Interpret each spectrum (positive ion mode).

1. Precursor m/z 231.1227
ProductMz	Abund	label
69.0709	27.5	C5H9+
73.0658	59.4	C4H9O+
86.0972	27.3
87.0449	47.9	C4H7O2+
101.0241	32.2	C4H5O3+
101.0604	99.0	C5H9O2+
115.0394	100.0	C5H7O3+
141.0549	31.5	C7H9O3+ loss of C4H10O2
213.1123	33.4	C11H17O4+ loss of H2O
231.1233	30.9	C11H19O5+ (precursor)
Result: Formula C11H18O5 ([M+H]+), rings plus double bonds: 3. No structure assigned. tR 288 s.

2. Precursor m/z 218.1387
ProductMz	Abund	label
72.0818	100.0	C4H10N+
73.0657	32.0	C4H9O+
86.0972	34.4	C5H12N+
87.0448	68.2	C4H7O2+
111.0445	53.5	C6H7O2+
115.0757	40.6	C6H11O2+
118.0866	51.6	C5H12NO2+
129.0550	82.0	C6H9O3+ loss of C4H11NO
146.0272	28.7
172.1333	70.2	C9H18NO2+ loss of CH2O2
Result: Composition C10H20NO4+; not identified further. Class: Carboxylic acids and derivatives. Estimated probability 1.00. tR 288 s.

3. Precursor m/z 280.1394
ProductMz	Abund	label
57.0346	9.0	C3H5O+
101.0240	18.0	C4H5O3+
115.0758	14.3	C6H11O2+
117.0550	100.0	C5H9O3+
123.0557	18.1
129.0551	26.9	C6H9O3+
135.0810	15.0	C9H11O+
168.0632	46.8
191.0705	9.6	C11H11O3+ loss of H11NO4
245.1020	25.9	C11H17O6+ loss of H2O + NH3
Result: C11H22NO7+; most likely C11H18O7 as [M+NH4]+. No structure assigned. Estimated probability 0.95. tR 292 s.

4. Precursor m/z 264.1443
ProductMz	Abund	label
73.0658	45.2	C4H9O+
101.0605	54.2	C5H9O2+
115.0758	38.7	C6H11O2+
117.0550	30.3	C5H9O3+
129.0551	100.0	C6H9O3+
129.0916	37.2	C7H13O2+
135.0810	31.6	C9H11O+
143.0706	81.3
178.0325	58.3
229.1066	42.4	C11H17O5+ loss of H2O + NH3
Result: Composition C11H22NO6+; not identified further. Another ion of the same compound would help confirm this. Estimated probability 0.94. tR 301 s.

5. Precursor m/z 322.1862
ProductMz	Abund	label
73.0658	12.7	C4H9O+
101.0605	8.8	C5H9O2+
115.0758	24.0	C6H11O2+
117.0550	7.8	C5H9O3+
143.0707	100.0
144.0739	7.8
145.0498	9.9	C6H9O4+
155.0704	5.9	C8H11O3+
197.0813	9.1
269.1384	18.9	C14H21O5+ loss of 2 H2O + NH3
Result: C14H28NO7+; most likely C14H24O7 as [M+NH4]+. No structure assigned. Estimated probability 0.92. tR 301 s.

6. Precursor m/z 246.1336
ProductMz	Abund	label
70.0662	17.3	C4H8N+
73.0658	10.5	C4H9O+
84.0452	12.9	C4H6NO+
101.0240	100.0	C4H5O3+
101.0604	12.6	C5H9O2+
111.0445	19.2	C6H7O2+
112.0478	12.5
120.0812	29.0	C8H10N+
129.0551	64.6	C6H9O3+
130.0503	82.9	C5H8NO3+
Result: C11H20NO5+; most likely C11H19NO5 as [M+H]+. No structure assigned. Estimated probability 0.95. tR 304 s.

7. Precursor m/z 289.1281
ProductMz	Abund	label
73.0658	49.2	C4H9O+
85.0292	13.4	C4H5O2+
101.0605	100.0	C5H9O2+
111.0445	21.3	C6H7O2+
115.0395	6.1	C5H7O3+
117.0550	8.8	C5H9O3+
129.0551	34.3	C6H9O3+
143.0706	23.8
155.0704	8.1	C8H11O3+
171.0653	22.4	C8H11O4+
Result: Level 4: C13H20O7 | [M+H]+. tR 306 s.

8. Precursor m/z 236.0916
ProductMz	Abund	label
73.0658	2.5
101.0604	3.3
105.0342	3.6
106.0373	2.9
107.0496	2.0
162.0551	100.0	C9H8NO2+ loss of C3H6O2
163.0586	10.4
190.0502	13.2	C10H8NO3+ loss of C2H6O
236.0911	2.1	C12H14NO4+ (precursor)
Result: C12H14NO4+; most likely C12H13NO4 as [M+H]+. No structure assigned. Estimated probability 0.91. tR 306 s.
Candidates for C12H13NO4 [M+H]+, with the chance of each: CCOC(=O)CC1C(=O)Nc2ccc(O)cc21 (in silico) 11%; none of these 89%

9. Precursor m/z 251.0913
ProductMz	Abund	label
73.0658	68.7	C4H9O+
105.0341	76.6	C7H5O+
107.0497	22.4	C7H7O+
115.0758	48.4	C6H11O2+
117.0550	23.2	C5H9O3+
121.0289	34.6	C7H5O2+
133.0289	89.5	C8H5O2+
151.0391	27.1	C8H7O3+
189.0913	100.0	C12H13O2+ loss of CH2O3
215.0917	23.7
Result: C13H15O5+; most likely C13H14O5 as [M+H]+. No structure assigned. Estimated probability 0.90. tR 307 s.

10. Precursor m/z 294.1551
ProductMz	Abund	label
57.0346	6.5	C3H5O+
73.0658	20.8	C4H9O+
105.0706	13.8	C8H9+
115.0758	100.0	C6H11O2+
116.0791	7.7
117.0550	86.6	C5H9O3+
121.0288	5.9	C7H5O2+
135.0656	30.3	C5H11O4+
143.0706	75.1
144.0740	6.3
Result: C12H24NO7+; most likely C12H20O7 as [M+NH4]+. No structure assigned. Estimated probability 0.92. tR 322 s.

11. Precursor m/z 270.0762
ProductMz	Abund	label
73.0658	19.3
86.0972	18.2
101.0604	29.3
111.0446	25.3	C6H7O2+
139.0757	18.3
155.0703	20.2
171.0654	24.2
252.0656	72.0	C15H10NO3+ loss of H2O
253.0686	14.9
270.0762	100.0	C15H12NO4+ (precursor)
Result: Precursor ion composition C15H12NO4+; no structure assigned. tR 326 s.

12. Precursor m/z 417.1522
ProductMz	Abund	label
73.0658	7.3	C4H9O+
101.0605	5.7	C5H9O2+
107.0497	10.9	C7H7O+
115.0757	29.2	C6H11O2+
117.0551	13.2	C5H9O3+
143.0704	6.8
159.0656	6.5	C7H11O4+
175.0368	100.0	C8H8NaO3+
176.0443	41.2	C8H9NaO3+•
221.0795	5.6	C10H14NaO4+
Result: C20H26NaO8+; most likely C20H26O8 as [M+Na]+. No structure assigned. Estimated probability 0.92. tR 330 s.

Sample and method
Organism or sample type: Fusarium fujikuroi
MS platform: Q Exactive
Material: culture extract
Treatment: unconditioned medium control
Medium: high-nitrogen ICI medium (60 mM NH4NO3)
Title: Fusarium
